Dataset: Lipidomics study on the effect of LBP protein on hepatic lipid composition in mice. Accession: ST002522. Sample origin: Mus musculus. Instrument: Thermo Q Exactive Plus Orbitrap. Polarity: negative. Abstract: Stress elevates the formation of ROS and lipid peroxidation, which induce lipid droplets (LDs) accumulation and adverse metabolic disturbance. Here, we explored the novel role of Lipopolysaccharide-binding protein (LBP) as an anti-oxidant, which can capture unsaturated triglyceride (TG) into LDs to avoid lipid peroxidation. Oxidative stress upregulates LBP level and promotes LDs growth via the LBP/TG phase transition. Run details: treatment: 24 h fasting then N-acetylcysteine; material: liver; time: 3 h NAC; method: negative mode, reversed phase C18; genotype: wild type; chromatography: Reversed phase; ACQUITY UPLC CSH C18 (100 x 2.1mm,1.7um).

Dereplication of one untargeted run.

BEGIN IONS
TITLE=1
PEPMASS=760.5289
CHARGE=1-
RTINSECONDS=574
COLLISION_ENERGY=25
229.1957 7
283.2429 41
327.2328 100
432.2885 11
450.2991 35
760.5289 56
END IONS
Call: Ion C44H75NO7P-, likely [M-H]- of C44H76NO7P; structure open. Class: Glycerophospholipids. Estimated probability 0.98.
Peak formulas, by exact mass: 760.5289: C44H75NO7P- (precursor) | 450.2991: C22H45NO6P- | 432.2885: C22H43NO5P- | 327.2328: C22H31O2- | 283.2429: C21H31- | 229.1957: C17H25-

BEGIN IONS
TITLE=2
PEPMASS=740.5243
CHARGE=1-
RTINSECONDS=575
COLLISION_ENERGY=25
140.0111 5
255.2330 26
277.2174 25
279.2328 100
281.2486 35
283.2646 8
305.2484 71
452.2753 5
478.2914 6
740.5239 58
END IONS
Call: Fragments are those of a phosphatidylethanolamine. Mass fits PE 36:3, C41H76NO8P, as [M-H]-. Only the total of carbons and double bonds is known.
Peak formulas, by exact mass: 740.5239: C41H75NO8P- (precursor) | 305.2484: C20H33O2- | 283.2646: C18H35O2- | 281.2486: C18H33O2- | 279.2328: C18H31O2- | 277.2174: C18H29O2- | 255.2330: C16H31O2- | 140.0111: C2H7NO4P-

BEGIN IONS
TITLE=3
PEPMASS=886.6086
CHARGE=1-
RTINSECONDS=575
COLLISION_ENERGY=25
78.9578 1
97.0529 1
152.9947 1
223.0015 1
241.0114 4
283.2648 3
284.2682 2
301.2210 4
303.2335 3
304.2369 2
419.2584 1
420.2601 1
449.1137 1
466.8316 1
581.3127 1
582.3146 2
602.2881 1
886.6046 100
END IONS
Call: Unassigned.

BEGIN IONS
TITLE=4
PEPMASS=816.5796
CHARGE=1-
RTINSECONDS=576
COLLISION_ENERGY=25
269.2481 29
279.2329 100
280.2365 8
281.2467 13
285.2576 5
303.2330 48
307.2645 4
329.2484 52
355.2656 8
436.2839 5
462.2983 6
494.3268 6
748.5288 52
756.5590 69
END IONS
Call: Ion C44H83NO10P-, likely [M+HCOO]- of C43H82NO8P; structure open. Class: Glycerophospholipids. Estimated probability 0.95.
Peak formulas, by exact mass: 748.5288: C43H75NO7P- (loss of CH8O3) | 462.2983: C23H45NO6P- | 436.2839: C21H43NO6P- | 329.2484: C22H33O2- | 307.2645: C20H35O2- | 303.2330: C20H31O2- | 285.2576: C21H33- | 279.2329: C18H31O2- | 269.2481: C17H33O2-

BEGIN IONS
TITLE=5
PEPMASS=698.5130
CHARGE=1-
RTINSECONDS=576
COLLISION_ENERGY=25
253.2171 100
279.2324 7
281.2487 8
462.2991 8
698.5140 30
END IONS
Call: [M-H]- of PE O-34:3, C39H74NO7P. Estimated probability 0.99.
Peak formulas, by exact mass: 698.5140: C39H73NO7P- (precursor) | 462.2991: C23H45NO6P- | 281.2487: C18H33O2- | 279.2324: C18H31O2- | 253.2171: C16H29O2-

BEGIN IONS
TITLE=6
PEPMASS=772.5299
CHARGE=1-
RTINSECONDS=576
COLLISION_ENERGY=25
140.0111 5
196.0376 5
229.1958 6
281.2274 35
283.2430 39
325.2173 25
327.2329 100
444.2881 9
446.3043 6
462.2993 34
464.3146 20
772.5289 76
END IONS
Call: Ion C45H75NO7P-, likely [M-H]- of C45H76NO7P; structure open. Class: Glycerophospholipids. Estimated probability 0.94.
Peak formulas, by exact mass: 772.5289: C45H75NO7P- (precursor) | 464.3146: C23H47NO6P- | 462.2993: C23H45NO6P- | 446.3043: C23H45NO5P- | 444.2881: C23H43NO5P- | 327.2329: C22H31O2- | 325.2173: C22H29O2- | 283.2430: C21H31- | 281.2274: C21H29- | 229.1958: C17H25- | 196.0376: C5H11NO5P- | 140.0111: C2H7NO4P-

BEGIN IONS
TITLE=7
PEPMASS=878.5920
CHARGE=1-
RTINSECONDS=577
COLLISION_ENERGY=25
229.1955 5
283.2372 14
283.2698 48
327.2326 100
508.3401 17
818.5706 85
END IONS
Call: Ion C49H85NO10P-, likely [M+HCOO]- of C48H84NO8P; structure open. Class: Glycerophospholipids. Estimated probability 0.97.
Peak formulas, by exact mass: 818.5706: C47H81NO8P- (loss of C2H4O2) | 508.3401: C25H51NO7P- | 327.2326: C22H31O2- | 229.1955: C17H25-

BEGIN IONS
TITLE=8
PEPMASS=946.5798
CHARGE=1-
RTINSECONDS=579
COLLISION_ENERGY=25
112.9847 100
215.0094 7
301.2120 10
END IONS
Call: Composition C50H86NNaO12P-; not identified further. This ion alone may not settle the call. Estimated probability 0.95.
Peak formulas, by exact mass: 215.0094: C6H9NaO5P- | 112.9847: C2H2NaO4-

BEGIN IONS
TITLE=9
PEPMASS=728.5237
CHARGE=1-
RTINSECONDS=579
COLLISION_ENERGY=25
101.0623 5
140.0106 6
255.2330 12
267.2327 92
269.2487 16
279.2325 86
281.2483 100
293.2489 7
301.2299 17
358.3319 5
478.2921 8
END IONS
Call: Fragments are those of a phosphatidylethanolamine. Mass fits PE 17:1_18:1, C40H76NO8P, as [M-H]-.
Peak formulas, by exact mass: 478.2921: C23H45NO7P- | 358.3319: C21H44NO3- | 293.2489: C19H33O2- | 281.2483: C18H33O2- | 279.2325: C18H31O2- | 269.2487: C17H33O2- | 267.2327: C17H31O2- | 255.2330: C16H31O2-

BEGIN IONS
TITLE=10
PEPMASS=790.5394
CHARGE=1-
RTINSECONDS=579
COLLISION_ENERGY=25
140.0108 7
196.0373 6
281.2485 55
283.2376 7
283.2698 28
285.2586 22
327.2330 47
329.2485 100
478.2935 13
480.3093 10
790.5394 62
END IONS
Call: Fragments are those of a phosphatidylethanolamine. Mass fits PE 18:1_22:5, C45H78NO8P, as [M-H]-. Chain lengths come from the fragments; sn-positions and double-bond positions are open.
Peak formulas, by exact mass: 790.5394: C45H77NO8P- (precursor) | 480.3093: C23H47NO7P- | 478.2935: C23H45NO7P- | 329.2485: C22H33O2- | 327.2330: C22H31O2- | 285.2586: C21H33- | 281.2485: C18H33O2- | 196.0373: C5H11NO5P- | 140.0108: C2H7NO4P-

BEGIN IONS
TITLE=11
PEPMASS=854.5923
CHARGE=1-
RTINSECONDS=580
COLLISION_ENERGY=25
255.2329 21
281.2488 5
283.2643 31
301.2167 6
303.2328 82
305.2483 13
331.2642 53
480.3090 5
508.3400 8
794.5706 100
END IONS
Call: Fragments are those of a phosphatidylcholine. Mass fits PC 38:4, C46H84NO8P, as [M+HCOO]-. Only the total of carbons and double bonds is known.
Peak formulas, by exact mass: 794.5706: C45H81NO8P- (loss of C2H4O2) | 508.3400: C25H51NO7P- | 480.3090: C23H47NO7P- | 331.2642: C22H35O2- | 305.2483: C20H33O2- | 303.2328: C20H31O2- | 301.2167: C20H29O2- | 283.2643: C18H35O2- | 281.2488: C18H33O2- | 255.2329: C16H31O2-

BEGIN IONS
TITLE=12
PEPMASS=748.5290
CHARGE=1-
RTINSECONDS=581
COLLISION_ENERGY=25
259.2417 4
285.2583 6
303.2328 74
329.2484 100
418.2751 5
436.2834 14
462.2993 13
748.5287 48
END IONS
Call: Composition C43H75NO7P-; not identified further. Class: Glycerophospholipids. Estimated probability 1.00.
Peak formulas, by exact mass: 748.5287: C43H75NO7P- (precursor) | 462.2993: C23H45NO6P- | 436.2834: C21H43NO6P- | 329.2484: C22H33O2- | 303.2328: C20H31O2- | 285.2583: C21H33-

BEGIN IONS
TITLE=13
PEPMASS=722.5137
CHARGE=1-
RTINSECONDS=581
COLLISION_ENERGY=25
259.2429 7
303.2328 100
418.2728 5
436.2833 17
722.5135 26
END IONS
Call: Ion C41H73NO7P-, likely [M-H]- of C41H74NO7P; structure open. Class: Glycerophospholipids. Estimated probability 1.00.
Peak formulas, by exact mass: 722.5135: C41H73NO7P- (precursor) | 436.2833: C21H43NO6P- | 418.2728: C21H41NO5P- | 303.2328: C20H31O2- | 259.2429: C19H31-

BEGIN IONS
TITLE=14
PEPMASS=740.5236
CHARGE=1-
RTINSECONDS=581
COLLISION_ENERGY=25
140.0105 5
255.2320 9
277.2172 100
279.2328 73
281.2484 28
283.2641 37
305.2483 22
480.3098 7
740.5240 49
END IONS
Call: phosphatidylethanolamine; PE 36:3; C41H76NO8P; [M-H]-. Only the total of carbons and double bonds is known.
Peak formulas, by exact mass: 740.5240: C41H75NO8P- (precursor) | 480.3098: C23H47NO7P- | 305.2483: C20H33O2- | 283.2641: C18H35O2- | 281.2484: C18H33O2- | 279.2328: C18H31O2- | 277.2172: C18H29O2- | 255.2320: C16H31O2-

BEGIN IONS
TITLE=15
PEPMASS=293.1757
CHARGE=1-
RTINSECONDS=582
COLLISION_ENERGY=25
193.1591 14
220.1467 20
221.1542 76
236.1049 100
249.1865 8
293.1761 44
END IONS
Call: Composition C17H25O4-; not identified further. Estimated probability 1.00.
Peak formulas, by exact mass: 293.1761: C17H25O4- (precursor) | 249.1865: C16H25O2- (loss of CO2) | 236.1049: C13H16O4-• | 221.1542: C14H21O2- (loss of C3H4O2) | 220.1467: C14H20O2-• | 193.1591: C13H21O-

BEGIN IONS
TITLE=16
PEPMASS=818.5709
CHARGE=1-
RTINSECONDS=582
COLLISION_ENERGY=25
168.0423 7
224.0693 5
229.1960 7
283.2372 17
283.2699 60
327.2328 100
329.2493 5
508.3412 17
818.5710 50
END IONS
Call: Ion C47H81NO8P-, likely [M-H]- of C47H82NO8P; structure open. Class: Glycerophospholipids. Estimated probability 0.98.
Peak formulas, by exact mass: 818.5710: C47H81NO8P- (precursor) | 508.3412: C25H51NO7P- | 327.2328: C22H31O2- | 229.1960: C17H25- | 224.0693: C7H15NO5P- | 168.0423: C4H11NO4P-
Ranked candidates for C47H82NO8P [M-H]-: CCC=CCC=CCC=CCC=CCC=CCC=CCCC(=O)OC(COC(=O)CCCCCCCCCCCCCCCCC)COP(=O)(O)OCCN(C)C (30%) | CCC=CCC=CCC=CCC=CCC=CCC=CCCC(=O)OCC(COP(=O)(O)OCCN(C)C)OC(=O)CCCCCCCCCCCCCCCCC (18%) | none of these (52%)

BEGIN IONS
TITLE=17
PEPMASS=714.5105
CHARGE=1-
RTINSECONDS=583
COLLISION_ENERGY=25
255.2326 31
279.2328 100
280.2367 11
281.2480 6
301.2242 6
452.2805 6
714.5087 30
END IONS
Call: Level 3: PE 16:0_18:2 | C39H74NO8P | [M-H]-. Double-bond positions are not determined.
Peak formulas, by exact mass: 714.5087: C39H73NO8P- (precursor) | 281.2480: C18H33O2- | 279.2328: C18H31O2- | 255.2326: C16H31O2-

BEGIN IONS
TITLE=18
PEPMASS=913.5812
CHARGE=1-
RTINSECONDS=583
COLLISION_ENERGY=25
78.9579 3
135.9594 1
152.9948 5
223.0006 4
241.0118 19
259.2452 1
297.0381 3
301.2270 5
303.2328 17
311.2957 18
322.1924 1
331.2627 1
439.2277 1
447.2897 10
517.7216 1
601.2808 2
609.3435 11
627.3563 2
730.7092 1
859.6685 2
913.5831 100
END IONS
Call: PI 20:0_20:4, C49H87O13P, [M-H]-; phosphatidylinositol by its class-specific fragments. Double-bond positions are not determined.
Peak formulas, by exact mass: 913.5831: C49H86O13P- (precursor) | 447.2897: C30H39O3- | 439.2277: C30H31O3- | 311.2957: C20H39O2- | 303.2328: C20H31O2- | 297.0381: C9H14O9P- | 241.0118: C6H10O8P- | 223.0006: C6H8O7P- | 152.9948: C3H6O5P-

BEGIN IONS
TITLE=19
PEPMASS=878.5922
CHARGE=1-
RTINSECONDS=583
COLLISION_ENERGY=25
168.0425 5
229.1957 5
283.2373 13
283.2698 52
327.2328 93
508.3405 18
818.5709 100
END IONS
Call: Ion C49H85NO10P-, likely [M+HCOO]- of C48H84NO8P; structure open. Class: Glycerophospholipids. Estimated probability 0.97.
Peak formulas, by exact mass: 818.5709: C47H81NO8P- (loss of C2H4O2) | 508.3405: C25H51NO7P- | 327.2328: C22H31O2- | 229.1957: C17H25- | 168.0425: C4H11NO4P-

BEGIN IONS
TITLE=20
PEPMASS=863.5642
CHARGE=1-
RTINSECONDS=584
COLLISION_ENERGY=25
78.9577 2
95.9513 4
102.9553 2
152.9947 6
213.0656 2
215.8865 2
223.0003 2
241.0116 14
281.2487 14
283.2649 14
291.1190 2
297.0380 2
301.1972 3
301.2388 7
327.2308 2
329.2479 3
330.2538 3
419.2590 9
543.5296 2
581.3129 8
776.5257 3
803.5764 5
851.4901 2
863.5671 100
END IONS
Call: Head-group and chain ions give phosphatidylinositol: PI 18:0_18:1, C45H85O13P, [M-H]-.
Peak formulas, by exact mass: 863.5671: C45H84O13P- (precursor) | 419.2590: C28H35O3- | 329.2479: C22H33O2- | 327.2308: C15H36O5P- | 301.2388: C17H33O4- | 297.0380: C9H14O9P- | 283.2649: C18H35O2- | 281.2487: C18H33O2- | 241.0116: C6H10O8P- | 223.0003: C6H8O7P-

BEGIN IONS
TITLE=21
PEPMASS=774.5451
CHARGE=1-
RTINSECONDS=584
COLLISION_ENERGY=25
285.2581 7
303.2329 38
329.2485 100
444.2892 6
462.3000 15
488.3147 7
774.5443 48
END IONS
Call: Ion C45H77NO7P-, likely [M-H]- of C45H78NO7P; structure open. Class: Glycerophospholipids. Estimated probability 0.98.
Peak formulas, by exact mass: 774.5443: C45H77NO7P- (precursor) | 488.3147: C25H47NO6P- | 444.2892: C23H43NO5P- | 329.2485: C22H33O2- | 303.2329: C20H31O2- | 285.2581: C21H33-

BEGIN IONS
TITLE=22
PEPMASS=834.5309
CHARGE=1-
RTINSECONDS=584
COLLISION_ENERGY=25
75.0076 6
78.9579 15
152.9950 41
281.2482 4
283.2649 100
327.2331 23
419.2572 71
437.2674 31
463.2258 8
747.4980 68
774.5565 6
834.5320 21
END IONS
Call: [M-H]- of PS 18:0_22:6, C46H78NO10P (rule-based lipid annotation).
Peak formulas, by exact mass: 834.5320: C46H77NO10P- (precursor) | 747.4980: C43H72O8P- (loss of C3H5NO2) | 463.2258: C25H36O6P- | 437.2674: C21H42O7P- | 419.2572: C21H40O6P- | 327.2331: C22H31O2- | 283.2649: C18H35O2- | 281.2482: C18H33O2- | 152.9950: C3H6O5P-
